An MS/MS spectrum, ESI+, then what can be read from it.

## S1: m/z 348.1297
trace (up to 5%): 335.8790 329.1144 321.1834 303.1696 216.1125 [C12H14N3O+ (loss of C3H4N2O4)] 182.0549 144.0804 137.0471 110.0709 [C5H8N3+] 97.0282 [C5H5O2+] 95.0597 [C5H7N2+] 91.0537 [C7H7+] 84.0437 56.0496 55.0543 [C4H7+]
minor (5 to 25%): 244.1078 [C13H14N3O2+ (loss of C2H4N2O3)] 171.1485 120.0804 [C8H10N+] 105.0569 [C7H7N+•] 87.0996 86.0962 [C5H12N+] 85.0395 [C3H5N2O+] 84.0807 [C5H10N+] 72.0807 [C4H10N+] 70.0651 [C4H8N+]
major (25 to 60%): 330.1182
dominant (over 60%): 348.1290 [C15H18N5O5+ (precursor)] 132.0443 [C8H6NO+]
Which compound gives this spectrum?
Ion formula C15H18N5O5+; adduct and structure open. This ion alone may not settle the call. Confidence 0.91. RT = 3.5 min

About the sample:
Sample origin: Mus musculus
Mass spectrometer: Q Exactive
This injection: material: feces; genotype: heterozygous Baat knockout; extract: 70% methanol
Project: BAAT knockout mouse metabolome
